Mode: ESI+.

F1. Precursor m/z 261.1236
86.061 29 C4H8NO+
114.055 16 C5H8NO2+
120.081 100 C8H10N+
131.049 2
170.069 6
170.096 3
215.118 3
233.128 7 C13H17N2O2+
261.123 75 precursor
Which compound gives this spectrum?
Composition C14H17N2O3+; not identified further. Class: Carboxylic acids and derivatives. Observed at 3.1 min.

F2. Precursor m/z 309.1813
86.097 14 C5H12N+
91.055 5 C7H7+
119.049 7 C8H7O+
136.076 100 C8H10NO+
144.102 3 C7H14NO2+
146.118 25 C7H16NO2+
147.044 3 C9H7O2+
249.160 3 C14H21N2O2+
309.181 6 precursor
Which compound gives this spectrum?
Level 3: related to the [M+H]+ ion of H-Tyr-Leu-OH, CC(C)CC(NC(=O)C(N)Cc1ccc(O)cc1)C(=O)O, with +CH2 (+14.0157 Da). So [M+H]+ of C16H24N2O4. Most simply one more CH2 (methylated form or homolog), position undetermined. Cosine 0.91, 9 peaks. Observed at 3.1 min.

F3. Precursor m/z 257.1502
86.097 16 C5H12N+
98.061 13 C5H8NO+
98.097 5 C6H12N+
112.076 81 C6H10NO+
112.112 6 C7H14N+
126.055 8 C6H8NO2+
140.071 100 C7H10NO2+
158.118 24 C8H16NO2+
197.129 9 C10H17N2O2+
211.144 11 C11H19N2O2+
What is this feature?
Composition C12H21N2O4+; not identified further. Class: Carboxylic acids and derivatives. Observed at 3.1 min.

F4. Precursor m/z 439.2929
86.097 35 C5H12N+
98.061 19 C5H8NO+
120.081 3
126.055 16 C6H8NO2+
183.149 61 C10H19N2O+
195.113 4
211.144 64 C11H19N2O2+
229.155 97 C11H21N2O3+
326.208 100 C16H28N3O4+
439.298 18
Annotation?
Ion C22H39N4O5+, likely [M+H]+ of C22H38N4O5; structure open. Observed at 3.1 min.
Possible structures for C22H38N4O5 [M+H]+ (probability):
  CC(C)CC(N)C(=O)N1CCCC1C(=O)N1CCCC1C(=O)NC(CC(C)C)C(=O)O, p=0.09
  CCC(C)C(N)C(=O)N1CCCC1C(=O)N1CCCC1C(=O)NC(CC(C)C)C(=O)O (in silico), p=0.07
  CCC(C)C(NC(=O)C1CCCN1C(=O)C1CCCN1C(=O)C(N)CC(C)C)C(=O)O (in silico), p=0.04
  CCC(C)C(N)C(=O)N1CCCC1C(=O)N1CCCC1C(=O)NC(C(=O)O)C(C)CC (in silico), p=0.04
  something else, p=0.76

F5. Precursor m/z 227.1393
86.061 19 C4H8NO+
86.097 97 C5H12N+
114.055 15 C5H8NO2+
114.092 10 C6H12NO+
153.139 7 C9H17N2+
181.097 8 C9H13N2O2+
181.133 14 C10H17N2O+
199.087 9
199.144 5 C10H19N2O2+
227.139 100 precursor
What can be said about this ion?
Ion C11H19N2O3+, likely [M+H]+ of C11H18N2O3; structure open. Class: Carboxylic acids and derivatives. Observed at 3.1 min.
Possible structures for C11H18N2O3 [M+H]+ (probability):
  CC(C)CC1NC(=O)C2C(O)CCN2C1=O, p=0.27
  cyclo(L-Leu-L-4-Hyp), CC(C)CC1NC(=O)C2CC(O)CN2C1=O, p=0.12
  cyclo(2-Hydroxy-Pro-Leu), CC(C)CC1NC(=O)C2(O)CCCN2C1=O, p=0.09
  CCC(C)C1NC(=O)C2C(O)CCN2C1=O, p=0.06
  CC(C)CC1N=C(O)C2CCC(O)N2C1=O, p=0.06
  something else, p=0.40

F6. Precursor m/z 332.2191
86.097 38 C5H12N+
87.056 9 C3H7N2O+
101.071 10 C4H9N2O+
114.092 9 C6H12NO+
146.118 47 C7H16NO2+
159.113 100 C7H15N2O2+
173.129 77 C8H17N2O2+
187.108 21 C8H15N2O3+
201.123 19 C9H17N2O3+
219.077 36
Best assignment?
Ion C15H30N3O5+, likely [M+H]+ of C15H29N3O5; structure open. Observed at 3.2 min.

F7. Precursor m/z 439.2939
86.097 69 C5H12N+
98.061 17 C5H8NO+
126.055 15 C6H8NO2+
183.149 51 C10H19N2O+
211.144 55 C11H19N2O2+
229.155 100 C11H21N2O3+
245.186 20 C12H25N2O3+
254.100 8
326.208 98 C16H28N3O4+
439.296 28 precursor
Identity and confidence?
Ion C22H39N4O5+, likely [M+H]+ of C22H38N4O5; structure open. Observed at 3.2 min.
Possible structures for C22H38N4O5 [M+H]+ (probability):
  CC(C)CC(N)C(=O)N1CCCC1C(=O)N1CCCC1C(=O)NC(CC(C)C)C(=O)O, p=0.12
  CCC(C)C(NC(=O)C1CCCN1C(=O)C1CCCN1C(=O)C(N)CC(C)C)C(=O)O (in silico), p=0.07
  CCC(C)C(N)C(=O)N1CCCC1C(=O)N1CCCC1C(=O)NC(C(=O)O)C(C)CC (in silico), p=0.04
  something else, p=0.77

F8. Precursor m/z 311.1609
120.081 10 C8H10N+
124.076 13 C7H10NO+
148.076 12 C9H10NO+
152.071 11 C8H10NO2+
166.086 69 C9H12NO2+
178.123 27 C11H16NO+
221.165 12 C13H21N2O+
224.128 45 C12H18NO3+
265.155 100 C14H21N2O3+
311.160 89 precursor
Identity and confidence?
Composition C15H23N2O5+; not identified further. Class: Carboxylic acids and derivatives. Observed at 3.3 min.

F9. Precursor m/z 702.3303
86.097 100 C5H12N+
127.050 15 C5H7N2O2+
132.066 22 C5H10NO3+
143.118 19 C7H15N2O+
241.119 27 C11H17N2O4+
286.140 21 C12H20N3O5+
308.197 13 C16H26N3O3+
525.267 13
543.278 18
571.273 19 C24H39N6O10+
Annotation?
Ion C29H48N7O13+, likely [M+H]+ of C29H47N7O13; structure open. Class: Carboxylic acids and derivatives. Observed at 3.3 min.

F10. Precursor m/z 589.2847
86.097 100 C5H12N+
127.050 14 C5H7N2O2+
132.102 21 C6H14NO2+
143.118 10 C7H15N2O+
145.061 15 C5H9N2O3+
173.056 21 C6H9N2O4+
240.134 27 C11H18N3O3+
258.145 12 C11H20N3O4+
286.140 18 C12H20N3O5+
304.150 36 C12H22N3O6+
Which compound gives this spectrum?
Ion C24H41N6O11+, likely [M+H]+ of C24H40N6O11; structure open. Observed at 3.4 min.

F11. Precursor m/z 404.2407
86.061 28 C4H8NO+
86.097 25 C5H12N+
128.082 10 C5H10N3O+
132.066 10 C5H10NO3+
132.102 16 C6H14NO2+
170.060 12 C11H8NO+
199.144 27 C10H19N2O2+
211.145 15 C11H19N2O2+
245.150 100 C11H21N2O4+
404.237 21 precursor
Best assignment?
Ion C18H34N3O7+, likely [M+H]+ of C18H33N3O7; structure open. Observed at 3.4 min.

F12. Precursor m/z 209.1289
113.071 3 C5H9N2O+
114.055 3 C5H8NO2+
124.112 13 C8H14N+
125.071 4 C6H9N2O+
126.128 3 C8H16N+
152.058 6 C7H8N2O2+•
153.139 41 C9H17N2+
181.098 4 C9H13N2O2+
181.133 15 C10H17N2O+
209.128 100 precursor
Annotation?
Composition C11H17N2O2+; not identified further. Observed at 3.4 min.

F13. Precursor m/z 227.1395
86.061 11 C4H8NO+
86.097 49 C5H12N+
98.061 11 C5H8NO+
100.076 37 C5H10NO+
114.055 7 C5H8NO2+
167.118 25 C9H15N2O+
181.134 10 C10H17N2O+
195.113 9 C10H15N2O2+
199.144 14 C10H19N2O2+
227.139 100 precursor
Annotation?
Ion C11H19N2O3+, likely [M+H]+ of C11H18N2O3; structure open. Class: Carboxylic acids and derivatives. Observed at 3.4 min.

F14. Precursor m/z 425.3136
84.082 4
86.098 15
110.072 4
140.144 6 C9H18N+
152.059 2
168.139 11 C10H18NO+
185.165 6 C10H21N2O+
197.092 4
213.160 100 C11H21N2O2+
294.143 3
Which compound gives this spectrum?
Composition C22H41N4O4+; not identified further. Observed at 3.5 min.

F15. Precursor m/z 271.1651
86.097 9 C5H12N+
112.076 21 C6H10NO+
112.113 11 C7H14N+
116.071 13 C5H10NO2+
126.092 12 C7H12NO+
140.071 74 C7H10NO2+
154.086 100 C8H12NO2+
158.118 17 C8H16NO2+
200.165 6 C11H22NO2+
271.165 8 precursor
Identity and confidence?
Ion C13H23N2O4+, likely [M+H]+ of C13H22N2O4; structure open. Class: Carboxylic acids and derivatives. Observed at 3.5 min.

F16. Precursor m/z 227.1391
86.061 13 C4H8NO+
86.097 60 C5H12N+
98.061 10 C5H8NO+
100.076 30 C5H10NO+
114.055 8 C5H8NO2+
167.118 22 C9H15N2O+
181.133 9 C10H17N2O+
195.113 9 C10H15N2O2+
199.144 14 C10H19N2O2+
227.139 100 precursor
What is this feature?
Ion C11H19N2O3+, likely [M+H]+ of C11H18N2O3; structure open. Class: Carboxylic acids and derivatives. Observed at 3.5 min.

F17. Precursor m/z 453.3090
86.097 36 C5H12N+
98.061 19 C5H8NO+
126.055 17 C6H8NO2+
146.118 7 C7H16NO2+
183.149 54 C10H19N2O+
195.113 4
211.144 57 C11H19N2O2+
243.170 100 C12H23N2O3+
340.223 93 C17H30N3O4+
453.311 19 precursor
Which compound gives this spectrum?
Ion C23H41N4O5+, likely [M+H]+ of C23H40N4O5; structure open. Class: Polypeptides. Observed at 3.6 min.
Possible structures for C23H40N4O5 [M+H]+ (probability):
  CCC(C)C(N)C(=O)N1CCCC1C(=O)N1CCCC1C(=O)NC(CC(C)C)C(=O)OC (in silico), p=0.06
  COC(=O)C(CC(C)C)NC(=O)C1CCCN1C(=O)C1CCCN1C(=O)C(N)CC(C)C (in silico), p=0.04
  something else, p=0.90

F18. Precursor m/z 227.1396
86.061 15 C4H8NO+
86.097 61 C5H12N+
98.060 7 C5H8NO+
100.076 23 C5H10NO+
114.055 9 C5H8NO2+
167.118 17 C9H15N2O+
181.134 14 C10H17N2O+
195.113 7 C10H15N2O2+
199.144 11 C10H19N2O2+
227.139 100 precursor
Which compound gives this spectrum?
Ion C11H19N2O3+, likely [M+H]+ of C11H18N2O3; structure open. Class: Carboxylic acids and derivatives. Observed at 3.6 min.

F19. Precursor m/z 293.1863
86.097 80 C5H12N+
120.081 64 C8H10N+
121.065 2
163.075 4
180.102 100 C10H14NO2+
233.165 3
293.185 6 precursor
Which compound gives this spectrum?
Composition C16H25N2O3+; not identified further. Class: Carboxylic acids and derivatives. Observed at 3.7 min.

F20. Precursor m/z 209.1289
113.071 63 C5H9N2O+
114.055 9 C5H8NO2+
124.112 20 C8H14N+
125.071 5 C6H9N2O+
153.138 100 C9H17N2+
163.123 24 C10H15N2+
181.099 7
181.133 96 C10H17N2O+
191.118 7 C11H15N2O+
209.128 65 precursor
Which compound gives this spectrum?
Composition C11H17N2O2+; not identified further. Observed at 3.7 min.

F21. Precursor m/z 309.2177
136.076 7 C8H10NO+
150.128 34 C10H16N+
164.107 18 C10H14NO+
178.123 9 C11H16NO+
210.113 11 C11H16NO3+
220.170 100 C14H22NO+
263.212 74 C16H27N2O+
266.175 89 C15H24NO3+
277.117 8
309.217 99 precursor
What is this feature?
Ion C17H29N2O3+, likely [M+H]+ of C17H28N2O3; structure open. Class: Carboxylic acids and derivatives. Observed at 3.7 min.

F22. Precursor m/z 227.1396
86.061 11 C4H8NO+
86.097 96 C5H12N+
98.061 5 C5H8NO+
100.076 8 C5H10NO+
114.055 12 C5H8NO2+
114.092 12 C6H12NO+
154.123 11 C9H16NO+
167.118 6 C9H15N2O+
181.134 15 C10H17N2O+
227.139 100 precursor
Identity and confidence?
Composition C11H19N2O3+; not identified further. Class: Carboxylic acids and derivatives. Observed at 3.7 min.

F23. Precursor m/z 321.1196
136.051 11 C6H6N3O+
163.061 8 C7H7N4O+
164.045 15 C7H6N3O2+
175.062 22 C8H7N4O+
207.051 14 C8H7N4O3+
208.035 8 C8H6N3O4+
231.124 100 C12H15N4O+
275.114 17 C13H15N4O3+
277.130 53 C13H17N4O3+
321.119 6 precursor
Best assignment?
Ion C14H17N4O5+, likely [M+H]+ of C14H16N4O5; structure open. Class: Carboxylic acids and derivatives. Observed at 3.8 min.

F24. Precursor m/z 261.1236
86.061 17 C4H8NO+
86.097 26 C5H12N+
120.081 89 C8H10N+
134.060 28 C8H8NO+
136.076 19 C8H10NO+
190.123 20 C12H16NO+
215.118 27 C13H15N2O+
233.129 39 C13H17N2O2+
243.113 14 C14H15N2O2+
261.124 100 precursor
Which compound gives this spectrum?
Composition C14H17N2O3+; not identified further. Class: Carboxylic acids and derivatives. Observed at 3.8 min.

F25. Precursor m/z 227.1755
86.061 5 C4H8NO+
86.097 100 C5H12N+
100.076 5 C5H10NO+
114.055 5 C5H8NO2+
114.092 12 C6H12NO+
154.159 15 C10H20N+
181.133 5 C10H17N2O+
182.154 14 C11H20NO+
199.180 9 C11H23N2O+
227.175 48 precursor
Best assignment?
Composition C12H23N2O2+; not identified further. Class: Carboxylic acids and derivatives. Observed at 3.8 min.

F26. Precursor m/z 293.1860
86.097 21 C5H12N+
103.055 2
120.081 100 C8H10N+
146.117 30 C7H16NO2+
150.091 8 C9H12NO+
180.102 4 C10H14NO2+
233.165 3
247.119 3
293.185 5 precursor
Identity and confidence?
Composition C16H25N2O3+; not identified further. Observed at 3.8 min.

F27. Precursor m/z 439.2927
84.081 38 C5H10N+
86.097 68 C5H12N+
181.134 36 C10H17N2O+
183.149 37 C10H19N2O+
209.129 57 C11H17N2O2+
227.176 73 C12H23N2O2+
229.155 98 C11H21N2O3+
280.202 44 C15H26N3O2+
326.208 85 C16H28N3O4+
439.291 100 precursor
What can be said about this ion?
Ion C22H39N4O5+, likely [M+H]+ of C22H38N4O5; structure open. Observed at 3.8 min.

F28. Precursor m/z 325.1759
113.071 21 C5H9N2O+
124.076 46 C7H10NO+
152.071 29 C8H10NO2+
166.086 66 C9H12NO2+
178.123 36 C11H16NO+
180.066 14 C9H10NO3+
211.108 48 C10H15N2O3+
279.171 100 C15H23N2O3+
307.165 29 C16H23N2O4+
325.176 85 precursor
What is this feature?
Tentative composition C16H25N2O5+. Class: Carboxylic acids and derivatives. Observed at 3.8 min.

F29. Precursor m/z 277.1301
136.051 16 C6H6N3O+
163.062 16 C7H7N4O+
164.045 44 C7H6N3O2+
175.062 4
213.114 5 C12H13N4+
231.124 100 C12H15N4O+
233.140 3
277.130 31 precursor
Best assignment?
Composition C13H17N4O3+; not identified further. Observed at 3.8 min.

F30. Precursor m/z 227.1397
86.061 9 C4H8NO+
86.097 100 C5H12N+
114.055 12 C5H8NO2+
114.092 12 C6H12NO+
154.123 6 C9H16NO+
154.159 7
181.134 10 C10H17N2O+
182.154 7
199.181 4
227.139 75 precursor
Which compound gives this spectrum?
Composition C11H19N2O3+; not identified further. Class: Carboxylic acids and derivatives. Observed at 3.8 min.

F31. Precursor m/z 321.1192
136.051 12 C6H6N3O+
164.046 19 C7H6N3O2+
175.062 27 C8H7N4O+
207.051 8 C8H7N4O3+
208.035 10 C8H6N3O4+
231.124 100 C12H15N4O+
275.114 21 C13H15N4O3+
277.130 63 C13H17N4O3+
303.109 7 C14H15N4O4+
321.118 9 precursor
Annotation?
Ion C14H17N4O5+, likely [M+H]+ of C14H16N4O5; structure open. Class: Carboxylic acids and derivatives. Observed at 3.8 min.

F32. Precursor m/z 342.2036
86.097 7 C5H12N+
124.076 22 C7H10NO+
152.071 19 C8H10NO2+
180.066 10 C9H10NO3+
183.149 6 C10H19N2O+
197.092 7 C9H13N2O3+
228.102 6 C14H14NO2+
243.170 13 C12H23N2O3+
265.155 8 C14H21N2O3+
325.176 100 C16H25N2O5+
Annotation?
Composition C16H28N3O5+; not identified further. Class: Carboxylic acids and derivatives. Observed at 3.9 min.

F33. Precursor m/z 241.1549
98.061 16 C5H8NO+
100.076 85 C5H10NO+
114.092 5 C6H12NO+
125.071 4 C6H9N2O+
128.071 14 C6H10NO2+
153.139 3 C9H17N2+
181.134 52 C10H17N2O+
209.129 15 C11H17N2O2+
213.160 7 C11H21N2O2+
241.155 100 precursor
Identity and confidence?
Ion C12H21N2O3+, likely [M+H]+ of C12H20N2O3; structure open. Class: Carboxylic acids and derivatives. Observed at 3.9 min.
Possible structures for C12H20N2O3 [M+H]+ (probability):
  Gallaecimonamide B, COC12CCCN1C(=O)C(CC(C)C)NC2=O, p=0.21
  Methylcordysinin A, COC1CCC2C(=O)NC(CC(C)C)C(=O)N12, p=0.13
  something else, p=0.66

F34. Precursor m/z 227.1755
86.061 6 C4H8NO+
86.097 100 C5H12N+
100.076 3
114.055 7 C5H8NO2+
114.092 13 C6H12NO+
154.159 13 C10H20N+
181.133 6 C10H17N2O+
182.154 20 C11H20NO+
199.180 11 C11H23N2O+
227.175 47 precursor
Best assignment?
Composition C12H23N2O2+; not identified further. Class: Carboxylic acids and derivatives. Observed at 3.9 min.

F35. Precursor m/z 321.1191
136.051 12 C6H6N3O+
164.046 18 C7H6N3O2+
175.062 25 C8H7N4O+
207.052 13 C8H7N4O3+
208.036 7 C8H6N3O4+
231.124 100 C12H15N4O+
275.113 25 C13H15N4O3+
277.130 58 C13H17N4O3+
303.109 7 C14H15N4O4+
321.119 10 precursor
What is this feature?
Ion C14H17N4O5+, likely [M+H]+ of C14H16N4O5; structure open. Class: Carboxylic acids and derivatives. Observed at 3.9 min.

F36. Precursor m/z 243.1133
86.061 5 C4H8NO+
91.055 6 C7H7+
152.058 7
160.112 36 C11H14N+
170.096 16 C12H12N+
183.113 20
187.123 100 C12H15N2+
211.108 15
215.118 76 C13H15N2O+
243.112 17 precursor
What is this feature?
Composition C14H15N2O2+; not identified further. Observed at 4.0 min.

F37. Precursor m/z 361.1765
86.097 4 C5H12N+
120.081 9 C8H10N+
168.102 46 C9H14NO2+
186.092 61 C12H12NO+
204.102 3
218.118 13 C13H16NO2+
232.097 5 C13H14NO3+
264.123 86 C14H18NO4+
301.155 6 C17H21N2O3+
361.176 100 precursor
Identity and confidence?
C19H25N2O5+ fits the precursor and fragments; [M+H]+ of C19H24N2O5. Structure not assigned. Observed at 4.0 min.

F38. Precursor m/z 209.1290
113.071 5 C5H9N2O+
123.092 5 C7H11N2+
124.112 4 C8H14N+
139.087 3
149.107 100 C9H13N2+
153.138 18 C9H17N2+
177.102 74 C10H13N2O+
181.097 6 C9H13N2O2+
181.133 15 C10H17N2O+
209.128 59 precursor
Which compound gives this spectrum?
Tentative composition C11H17N2O2+. Observed at 4.0 min.

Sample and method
Species: Alteromonas
MS platform: Q Exactive
Extract: PPL SPE, acidified to pH 2
Method: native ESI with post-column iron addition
Genotype: wild type
Medium: iron-supplemented medium
Project: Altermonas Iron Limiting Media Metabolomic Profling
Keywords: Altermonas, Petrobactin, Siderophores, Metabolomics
